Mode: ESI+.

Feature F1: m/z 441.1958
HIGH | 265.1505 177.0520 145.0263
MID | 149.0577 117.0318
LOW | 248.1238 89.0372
Unknown. Retention 5.6 min.

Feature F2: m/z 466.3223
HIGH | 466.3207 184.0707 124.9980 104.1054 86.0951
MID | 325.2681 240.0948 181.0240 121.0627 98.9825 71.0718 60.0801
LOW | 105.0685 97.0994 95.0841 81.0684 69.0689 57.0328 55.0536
Not annotated. Retention 7.3 min.

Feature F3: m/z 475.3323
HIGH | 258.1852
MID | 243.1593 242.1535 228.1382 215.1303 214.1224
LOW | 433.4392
No annotation. Retention 9.2 min.

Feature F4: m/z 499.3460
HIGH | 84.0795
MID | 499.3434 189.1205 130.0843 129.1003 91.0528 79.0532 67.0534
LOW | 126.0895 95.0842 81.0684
Not annotated. Retention 7.7 min.

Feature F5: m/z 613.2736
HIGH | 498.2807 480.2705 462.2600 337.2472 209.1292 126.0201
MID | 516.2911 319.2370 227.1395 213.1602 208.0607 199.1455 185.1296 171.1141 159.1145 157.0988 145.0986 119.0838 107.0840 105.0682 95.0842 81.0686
Unassigned. Retention 7.5 min.

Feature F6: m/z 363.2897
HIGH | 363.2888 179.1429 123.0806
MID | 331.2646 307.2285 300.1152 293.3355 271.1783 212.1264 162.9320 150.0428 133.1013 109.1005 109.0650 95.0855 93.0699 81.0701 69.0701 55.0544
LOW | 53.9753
The ion is C23H39O3+. Confidence 1.00. Retention 9.0 min.
Annotated peaks: m/z 363.2888 precursor | m/z 331.2646 C22H35O2+ (loss of CH4O) | m/z 307.2285 C19H31O3+ (loss of C4H8) | m/z 179.1429 C12H19O+ (loss of C11H20O2) | m/z 133.1013 C10H13+ | m/z 123.0806 C8H11O+ | m/z 109.1005 C8H13+ | m/z 109.0650 C7H9O+ | m/z 95.0855 C7H11+ | m/z 93.0699 C7H9+ | m/z 81.0701 C6H9+ | m/z 69.0701 C5H9+ | m/z 55.0544 C4H7+

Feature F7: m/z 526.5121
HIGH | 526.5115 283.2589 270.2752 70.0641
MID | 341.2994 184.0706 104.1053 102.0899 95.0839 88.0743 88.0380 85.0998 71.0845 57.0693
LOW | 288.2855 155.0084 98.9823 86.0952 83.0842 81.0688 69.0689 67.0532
No confident match or formula. Retention 8.2 min.

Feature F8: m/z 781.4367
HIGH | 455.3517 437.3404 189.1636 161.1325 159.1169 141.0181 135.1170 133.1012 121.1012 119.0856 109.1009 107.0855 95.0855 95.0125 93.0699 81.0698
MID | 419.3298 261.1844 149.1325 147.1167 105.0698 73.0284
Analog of Cauloside C (CC1(C)CCC2(C(=O)O)CCC3(C)C(=CCC4C5(C)CCC(OC6OCC(O)C(O)C6OC6OC(CO)C(O)C(O)C6O)C(C)(CO)C5CCC43C)C2C1); mass difference +13.9793, +O -H2. Formula C41H64O14, [M+H]+. The formula is firmer than the structure. Retention 5.4 min.
Annotated peaks: m/z 455.3517 C30H47O3+ | m/z 437.3404 C30H45O2+ | m/z 189.1636 C14H21+ | m/z 161.1325 C12H17+ | m/z 159.1169 C12H15+ | m/z 149.1325 C11H17+ | m/z 147.1167 C11H15+ | m/z 141.0181 C6H5O4+ | m/z 135.1170 C10H15+ | m/z 133.1012 C10H13+ | m/z 121.1012 C9H13+ | m/z 119.0856 C9H11+ | m/z 109.1009 C8H13+ | m/z 107.0855 C8H11+ | m/z 105.0698 C8H9+ | m/z 95.0855 C7H11+ | m/z 93.0699 C7H9+ | m/z 81.0698 C6H9+ | m/z 73.0284 C3H5O2+

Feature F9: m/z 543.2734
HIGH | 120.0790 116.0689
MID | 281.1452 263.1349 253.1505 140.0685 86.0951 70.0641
No confident match or formula. Retention 5.5 min.

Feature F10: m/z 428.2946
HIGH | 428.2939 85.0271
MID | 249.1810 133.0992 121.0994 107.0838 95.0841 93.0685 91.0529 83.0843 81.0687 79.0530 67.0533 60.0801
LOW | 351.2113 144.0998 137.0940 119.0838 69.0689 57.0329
Unknown. Retention 5.5 min.

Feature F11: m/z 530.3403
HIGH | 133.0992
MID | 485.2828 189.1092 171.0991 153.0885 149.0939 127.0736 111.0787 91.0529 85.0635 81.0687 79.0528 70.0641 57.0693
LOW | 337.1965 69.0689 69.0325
No confident match or formula. Retention 8.5 min.

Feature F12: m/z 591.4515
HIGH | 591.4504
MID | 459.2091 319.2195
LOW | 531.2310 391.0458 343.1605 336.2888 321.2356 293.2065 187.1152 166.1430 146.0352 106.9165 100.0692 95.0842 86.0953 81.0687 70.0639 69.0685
Unknown. Retention 8.6 min.

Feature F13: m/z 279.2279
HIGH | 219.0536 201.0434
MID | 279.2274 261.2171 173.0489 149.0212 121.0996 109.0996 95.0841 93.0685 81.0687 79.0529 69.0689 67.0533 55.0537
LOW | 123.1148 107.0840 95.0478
No annotation. Retention 7.9 min.

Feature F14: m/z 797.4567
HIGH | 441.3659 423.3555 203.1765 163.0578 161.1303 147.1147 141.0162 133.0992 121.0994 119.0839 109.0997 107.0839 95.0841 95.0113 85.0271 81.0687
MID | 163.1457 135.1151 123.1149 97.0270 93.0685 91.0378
Unknown. Retention 6.9 min.

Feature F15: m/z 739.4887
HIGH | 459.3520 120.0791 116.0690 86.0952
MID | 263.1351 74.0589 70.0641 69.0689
Not annotated. Retention 8.3 min.

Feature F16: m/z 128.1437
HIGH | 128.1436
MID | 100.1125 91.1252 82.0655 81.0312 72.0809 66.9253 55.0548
The ion is C8H18N+. Confidence 0.99. Retention 9.8 min.
Annotated peaks: m/z 128.1436 precursor | m/z 100.1125 C6H14N+ (loss of C2H4) | m/z 72.0809 C4H10N+ (loss of C4H8) | m/z 55.0548 C4H7+ (loss of C4H11N)

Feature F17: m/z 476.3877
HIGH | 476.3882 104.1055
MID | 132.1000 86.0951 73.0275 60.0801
No annotation. Retention 7.2 min.

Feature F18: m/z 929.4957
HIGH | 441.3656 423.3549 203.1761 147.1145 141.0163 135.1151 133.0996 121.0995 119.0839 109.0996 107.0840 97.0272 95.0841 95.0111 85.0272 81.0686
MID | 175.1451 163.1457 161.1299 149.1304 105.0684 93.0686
No confident match or formula. Retention 6.0 min.

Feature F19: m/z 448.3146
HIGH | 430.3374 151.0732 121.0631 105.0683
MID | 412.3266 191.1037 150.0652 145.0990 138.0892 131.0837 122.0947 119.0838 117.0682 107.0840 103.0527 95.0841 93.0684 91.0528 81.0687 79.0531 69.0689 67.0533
Not annotated. Retention 8.2 min.

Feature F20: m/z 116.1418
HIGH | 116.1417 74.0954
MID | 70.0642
Unassigned. Retention 5.5 min.

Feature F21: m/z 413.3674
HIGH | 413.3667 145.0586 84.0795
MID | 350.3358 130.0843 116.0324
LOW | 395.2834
Not annotated. Retention 7.5 min.

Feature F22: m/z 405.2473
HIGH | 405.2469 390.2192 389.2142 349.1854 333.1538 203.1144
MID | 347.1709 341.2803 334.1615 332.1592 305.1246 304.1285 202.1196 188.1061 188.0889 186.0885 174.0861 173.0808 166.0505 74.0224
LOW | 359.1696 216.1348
No annotation. Retention 7.9 min.

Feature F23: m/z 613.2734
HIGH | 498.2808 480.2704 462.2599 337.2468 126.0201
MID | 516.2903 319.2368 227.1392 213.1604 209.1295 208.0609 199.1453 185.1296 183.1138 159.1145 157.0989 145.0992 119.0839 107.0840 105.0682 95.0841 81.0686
Not annotated. Retention 7.4 min.

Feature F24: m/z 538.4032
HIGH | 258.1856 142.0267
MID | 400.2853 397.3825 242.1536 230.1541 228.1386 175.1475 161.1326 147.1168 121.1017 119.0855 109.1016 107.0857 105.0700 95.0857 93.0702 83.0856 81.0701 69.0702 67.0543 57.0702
Likely formula C31H56NO4P ([M+H]+, ion C31H57NO4P+). Confidence 0.81. Retention 9.1 min.
Possible structures (probability): CCC(CCC(C)C1CCC2C3CC=C4CC(OP(=O)(O)OCCN)CCC4(C)C3CCC12C)C(C)C as [M+H]+, p=10% | C=COP(=O)(OCC)OC1CCC2(C)C(=CCC3C2CCC2(C)C(C(C)CCCC(C)C)CCC32)C1 as [M+NH4]+, p=5% | none of these, p=85%
Annotated peaks: m/z 397.3825 C29H49+ (loss of C2H8NO4P) | m/z 258.1856 C17H24NO+ | m/z 242.1536 C16H20NO+ | m/z 230.1541 C15H20NO+ | m/z 228.1386 C15H18NO+ | m/z 175.1475 C13H19+ | m/z 161.1326 C12H17+ | m/z 147.1168 C11H15+ | m/z 142.0267 C2H9NO4P+ | m/z 121.1017 C9H13+ | m/z 119.0855 C9H11+ | m/z 109.1016 C8H13+ | m/z 107.0857 C8H11+ | m/z 105.0700 C8H9+ | m/z 95.0857 C7H11+ | m/z 93.0702 C7H9+ | m/z 83.0856 C6H11+ | m/z 81.0701 C6H9+ | m/z 69.0702 C5H9+ | m/z 67.0543 C5H7+ | m/z 57.0702 C4H9+

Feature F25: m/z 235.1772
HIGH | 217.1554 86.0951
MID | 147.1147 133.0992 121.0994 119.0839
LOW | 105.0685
No annotation. Retention 6.4 min.

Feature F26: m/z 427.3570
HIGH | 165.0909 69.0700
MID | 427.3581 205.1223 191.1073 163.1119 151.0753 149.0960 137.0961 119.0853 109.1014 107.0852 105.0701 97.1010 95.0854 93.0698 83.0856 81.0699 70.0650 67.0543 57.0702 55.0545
The ion is C29H47O2+. Confidence 0.99. Retention 8.7 min.
Annotated peaks: m/z 427.3581 precursor | m/z 205.1223 C13H17O2+ | m/z 191.1073 C12H15O2+ | m/z 165.0909 C10H13O2+ | m/z 163.1119 C11H15O+ | m/z 151.0753 C9H11O2+ | m/z 149.0960 C10H13O+ | m/z 137.0961 C9H13O+ | m/z 119.0853 C9H11+ | m/z 109.1014 C8H13+ | m/z 107.0852 C8H11+ | m/z 105.0701 C8H9+ | m/z 97.1010 C7H13+ | m/z 95.0854 C7H11+ | m/z 93.0698 C7H9+ | m/z 83.0856 C6H11+ | m/z 81.0699 C6H9+ | m/z 69.0700 C5H9+ | m/z 67.0543 C5H7+ | m/z 57.0702 C4H9+ | m/z 55.0545 C4H7+

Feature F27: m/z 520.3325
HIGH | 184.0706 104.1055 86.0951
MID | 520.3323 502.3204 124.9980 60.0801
No confident match or formula. Retention 7.8 min.

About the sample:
Sample origin: Mus musculus
Acquired on: Q Exactive
Study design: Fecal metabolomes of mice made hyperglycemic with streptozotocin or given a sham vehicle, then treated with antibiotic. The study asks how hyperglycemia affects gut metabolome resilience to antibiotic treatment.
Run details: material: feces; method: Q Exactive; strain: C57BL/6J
Project: Hyperglycemic Gut Antibiotic Resilience
Accession: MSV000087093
